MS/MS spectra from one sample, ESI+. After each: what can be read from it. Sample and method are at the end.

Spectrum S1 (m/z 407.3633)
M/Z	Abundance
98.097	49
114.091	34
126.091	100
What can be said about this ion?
The ion is C25H47N2O2+. Elutes at 11.7 min.
Assigned peaks: 98.097: C6H12N+; 114.091: C6H12NO+; 126.091: C7H12NO+

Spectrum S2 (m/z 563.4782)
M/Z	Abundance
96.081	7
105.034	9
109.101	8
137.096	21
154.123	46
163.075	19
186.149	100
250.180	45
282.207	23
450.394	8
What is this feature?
Ion formula probably C34H63N2O4+. Elutes at 12.0 min.
Assigned peaks: 96.081: C6H10N+; 105.034: C7H5O+; 109.101: C8H13+; 137.096: C9H13O+; 154.123: C9H16NO+; 163.075: C10H11O2+; 186.149: C10H20NO2+; 250.180: C15H24NO2+; 282.207: C16H28NO3+; 450.394: C28H52NO3+ (C6H11NO lost)

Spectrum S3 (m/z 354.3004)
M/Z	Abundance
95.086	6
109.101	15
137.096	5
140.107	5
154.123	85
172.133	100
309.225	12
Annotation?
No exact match. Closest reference: GABA-C12:0, CCCCCCCCCCCC(=O)NCCCC(=O)O ([M+H]+ 286.2377), shifted by +68.0626 (+C5H8). 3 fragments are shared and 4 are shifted. That gives C21H39NO3 ([M+H]+). The formula is firmer than the structure. Elutes at 10.7 min.
Assigned peaks: 95.086: C7H11+; 109.101: C8H13+; 137.096: C9H13O+; 154.123: C9H16NO+; 172.133: C9H18NO2+ (C12H22O lost)

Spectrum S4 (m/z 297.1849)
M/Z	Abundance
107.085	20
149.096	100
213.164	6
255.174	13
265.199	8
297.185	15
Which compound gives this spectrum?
The ion is C20H25O2+. Elutes at 10.0 min.
Assigned peaks: 107.085: C8H11+ (C12H14O2 lost); 149.096: C10H13O+ (C10H12O lost); 213.164: C16H21+ (C4H4O2 lost); 255.174: C18H23O+ (C2H2O lost); 297.185: precursor

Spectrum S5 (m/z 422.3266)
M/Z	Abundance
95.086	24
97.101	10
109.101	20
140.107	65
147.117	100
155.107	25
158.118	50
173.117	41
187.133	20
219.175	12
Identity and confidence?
Ion formula probably C25H44NO4+. Elutes at 11.4 min.
Assigned peaks: 95.086: C7H11+; 97.101: C7H13+; 109.101: C8H13+; 147.117: C11H15+; 155.107: C9H15O2+; 158.118: C8H16NO2+; 173.117: C9H17O3+; 187.133: C10H19O3+; 219.175: C15H23O+

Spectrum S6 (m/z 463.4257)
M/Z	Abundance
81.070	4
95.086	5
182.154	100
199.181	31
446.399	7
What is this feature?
The ion is C29H55N2O2+. Elutes at 11.6 min.
Assigned peaks: 81.070: C6H9+; 95.086: C7H11+; 182.154: C11H20NO+; 199.181: C11H23N2O+; 446.399: C29H52NO2+ (NH3 lost)

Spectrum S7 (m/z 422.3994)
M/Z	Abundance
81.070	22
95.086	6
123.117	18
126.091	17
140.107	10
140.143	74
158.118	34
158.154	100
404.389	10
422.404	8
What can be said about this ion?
The ion is C27H52NO2+. Elutes at 11.8 min.
Assigned peaks: 81.070: C6H9+; 95.086: C7H11+; 123.117: C9H15+; 126.091: C7H12NO+; 140.107: C8H14NO+; 140.143: C9H18N+; 158.118: C8H16NO2+; 158.154: C9H20NO+; 404.389: C27H50NO+ (H2O lost); 422.404: precursor

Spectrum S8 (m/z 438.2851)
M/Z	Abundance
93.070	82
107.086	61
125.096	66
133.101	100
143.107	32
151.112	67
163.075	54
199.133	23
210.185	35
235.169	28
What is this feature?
The ion is C24H40NO6+. Elutes at 10.6 min.
Assigned peaks: 93.070: C7H9+; 107.086: C8H11+; 125.096: C8H13O+; 133.101: C10H13+; 143.107: C8H15O2+; 151.112: C10H15O+; 163.075: C10H11O2+; 199.133: C11H19O3+; 210.185: C13H24NO+; 235.169: C15H23O2+

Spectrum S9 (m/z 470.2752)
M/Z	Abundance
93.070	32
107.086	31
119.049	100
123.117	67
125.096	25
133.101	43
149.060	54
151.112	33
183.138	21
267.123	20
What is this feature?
C24H40NO8+; most likely C24H36O8 as [M+NH4]+. No structure assigned. Elutes at 9.9 min.
Assigned peaks: 93.070: C7H9+; 107.086: C8H11+; 119.049: C8H7O+; 123.117: C9H15+; 125.096: C8H13O+; 133.101: C10H13+; 149.060: C9H9O2+; 151.112: C10H15O+; 183.138: C11H19O2+; 267.123: C14H19O5+

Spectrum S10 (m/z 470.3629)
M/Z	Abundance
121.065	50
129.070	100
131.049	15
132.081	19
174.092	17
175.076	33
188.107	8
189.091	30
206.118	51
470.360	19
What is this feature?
Ion formula probably C30H48NO3+. Elutes at 11.8 min.
Assigned peaks: 121.065: C8H9O+; 129.070: C10H9+; 131.049: C9H7O+; 132.081: C9H10N+; 174.092: C11H12NO+; 175.076: C11H11O2+; 188.107: C12H14NO+; 189.091: C12H13O2+; 206.118: C12H16NO2+; 470.360: precursor

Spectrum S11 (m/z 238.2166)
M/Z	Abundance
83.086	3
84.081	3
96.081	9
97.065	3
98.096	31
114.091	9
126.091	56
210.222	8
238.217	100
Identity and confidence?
The ion is C15H28NO+. Elutes at 10.8 min.
Assigned peaks: 83.086: C6H11+ (C9H17NO lost); 84.081: C5H10N+ (C10H18O lost); 96.081: C6H10N+ (C9H18O lost); 97.065: C6H9O+ (C9H19N lost); 98.096: C6H12N+ (C9H16O lost); 114.091: C6H12NO+ (C9H16 lost); 126.091: C7H12NO+ (C8H16 lost); 210.222: C14H28N+ (CO lost); 238.217: precursor

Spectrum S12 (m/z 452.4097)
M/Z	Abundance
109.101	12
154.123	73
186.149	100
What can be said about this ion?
The ion is C28H54NO3+. Elutes at 12.8 min.
Assigned peaks: 109.101: C8H13+; 154.123: C9H16NO+; 186.149: C10H20NO2+

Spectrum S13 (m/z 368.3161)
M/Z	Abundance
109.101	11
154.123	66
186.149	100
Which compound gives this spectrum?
C22H42NO3+; most likely C22H41NO3 as [M+H]+. No structure assigned. Elutes at 11.1 min.
Assigned peaks: 109.101: C8H13+; 154.123: C9H16NO+; 186.149: C10H20NO2+ (C12H22O lost)

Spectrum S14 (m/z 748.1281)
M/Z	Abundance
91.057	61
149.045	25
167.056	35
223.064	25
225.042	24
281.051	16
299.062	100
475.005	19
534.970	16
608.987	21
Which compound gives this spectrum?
Not annotated. Elutes at 11.7 min.

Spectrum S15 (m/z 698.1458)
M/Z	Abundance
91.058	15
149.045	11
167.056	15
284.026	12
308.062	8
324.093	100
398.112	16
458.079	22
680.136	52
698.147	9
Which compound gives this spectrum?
Formula only (level 4): C26H30F3N3O14S, [M+H]+. Elutes at 10.5 min.
Assigned peaks: 91.058: C4H11S+; 149.045: C5H9O5+; 167.056: C5H11O6+; 680.136: C26H29F3N3O13S+ (H2O lost); 698.147: precursor

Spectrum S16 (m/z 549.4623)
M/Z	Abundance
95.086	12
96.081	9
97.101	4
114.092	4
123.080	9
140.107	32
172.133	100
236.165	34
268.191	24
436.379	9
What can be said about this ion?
Ion formula probably C33H61N2O4+. Another ion of the same compound would help confirm this. Elutes at 11.9 min.
Assigned peaks: 95.086: C7H11+; 96.081: C6H10N+; 97.101: C7H13+; 114.092: C6H12NO+; 123.080: C8H11O+; 140.107: C8H14NO+; 172.133: C9H18NO2+; 236.165: C14H22NO2+; 268.191: C15H26NO3+; 436.379: C27H50NO3+ (C6H11NO lost)

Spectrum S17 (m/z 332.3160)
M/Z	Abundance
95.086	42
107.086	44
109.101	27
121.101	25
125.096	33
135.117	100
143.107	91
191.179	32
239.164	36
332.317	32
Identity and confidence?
The ion is C19H42NO3+. Another ion of the same compound would help confirm this. Elutes at 9.8 min.
Assigned peaks: 95.086: C7H11+; 107.086: C8H11+; 109.101: C8H13+; 121.101: C9H13+; 125.096: C8H13O+; 135.117: C10H15+ (C9H27NO3 lost); 143.107: C8H15O2+ (C11H27NO lost); 332.317: precursor

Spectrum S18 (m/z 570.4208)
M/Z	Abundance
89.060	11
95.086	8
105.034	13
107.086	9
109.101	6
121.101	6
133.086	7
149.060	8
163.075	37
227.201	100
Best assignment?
C28H60NO10+; most likely C28H56O10 as [M+NH4]+. No structure assigned. Elutes at 10.7 min.
Assigned peaks: 89.060: C4H9O2+; 95.086: C7H11+; 105.034: C7H5O+; 107.086: C8H11+; 109.101: C8H13+; 121.101: C9H13+; 133.086: C6H13O3+; 149.060: C9H9O2+; 163.075: C10H11O2+; 227.201: C14H27O2+
Chance of each structure for C28H56O10 [M+NH4]+: CCCCCCCCCCCC(=O)OCCOCCOCCOCCOCCOCCOCCOCCO, p=0.49; not listed, p=0.51

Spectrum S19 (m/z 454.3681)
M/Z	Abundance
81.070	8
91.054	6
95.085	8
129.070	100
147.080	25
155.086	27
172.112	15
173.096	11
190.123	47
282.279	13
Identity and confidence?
Ion formula probably C30H48NO2+. Elutes at 11.8 min.
Assigned peaks: 81.070: C6H9+; 91.054: C7H7+; 95.085: C7H11+; 129.070: C10H9+; 147.080: C10H11O+; 155.086: C12H11+; 172.112: C12H14N+; 173.096: C12H13O+; 190.123: C12H16NO+; 282.279: C18H36NO+ (C12H12O lost)

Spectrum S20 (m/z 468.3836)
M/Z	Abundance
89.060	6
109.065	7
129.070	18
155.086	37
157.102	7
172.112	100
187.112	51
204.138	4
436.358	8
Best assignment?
The ion is C31H50NO2+. Elutes at 12.2 min.
Assigned peaks: 109.065: C7H9O+; 129.070: C10H9+; 155.086: C12H11+; 157.102: C12H13+; 172.112: C12H14N+; 187.112: C13H15O+; 204.138: C13H18NO+; 436.358: C30H46NO+ (CH4O lost)

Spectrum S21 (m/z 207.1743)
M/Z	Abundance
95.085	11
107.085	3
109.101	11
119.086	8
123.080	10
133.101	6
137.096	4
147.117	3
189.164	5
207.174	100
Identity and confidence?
The ion is C14H23O+. Elutes at 10.3 min.
Assigned peaks: 95.085: C7H11+ (C7H12O lost); 107.085: C8H11+ (C6H12O lost); 109.101: C8H13+ (C6H10O lost); 119.086: C9H11+ (C5H12O lost); 123.080: C8H11O+ (C6H12 lost); 133.101: C10H13+ (C4H10O lost); 137.096: C9H13O+ (C5H10 lost); 147.117: C11H15+ (C3H8O lost); 189.164: C14H21+ (H2O lost); 207.174: precursor

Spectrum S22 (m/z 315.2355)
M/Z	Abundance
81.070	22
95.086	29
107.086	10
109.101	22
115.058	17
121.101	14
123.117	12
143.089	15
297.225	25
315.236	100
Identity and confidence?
The ion is best explained as C18H35O2S+. Elutes at 9.8 min.
Assigned peaks: 81.070: C6H9+; 95.086: C7H11+; 107.086: C8H11+; 109.101: C8H13+; 115.058: C6H11S+; 121.101: C9H13+ (C9H22O2S lost); 123.117: C9H15+ (C9H20O2S lost); 143.089: C8H15S+ (C10H20O2 lost); 297.225: C18H33OS+ (H2O lost); 315.236: precursor

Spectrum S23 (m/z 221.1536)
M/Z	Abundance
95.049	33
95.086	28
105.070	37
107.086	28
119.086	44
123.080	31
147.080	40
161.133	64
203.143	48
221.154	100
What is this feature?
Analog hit: Walleminone | C=C1CC(O)C(O)C(C)C(=O)CC2C1CC2(C)C | [M+H-H2O]+ | delta -14.0157 | -CH2. (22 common, 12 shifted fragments) Ion formula C14H21O2+. The scaffold is a hypothesis. Elutes at 10.3 min.
Assigned peaks: 95.049: C6H7O+ (C8H14O lost); 95.086: C7H11+ (C7H10O2 lost); 105.070: C8H9+ (C6H12O2 lost); 107.086: C8H11+ (C6H10O2 lost); 119.086: C9H11+ (C5H10O2 lost); 123.080: C8H11O+ (C6H10O lost); 147.080: C10H11O+ (C4H10O lost); 161.133: C12H17+ (C2H4O2 lost); 203.143: C14H19O+ (H2O lost); 221.154: precursor

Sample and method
Source given for the study: environmental samples
Mass spectrometer: Q Exactive
Study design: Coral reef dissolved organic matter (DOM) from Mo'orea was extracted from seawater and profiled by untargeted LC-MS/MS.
Method: Q Exactive LC-MS/MS, PPL extract
Setting: coral reef, Mo'orea
Material: seawater DOM (PPL extract)
Data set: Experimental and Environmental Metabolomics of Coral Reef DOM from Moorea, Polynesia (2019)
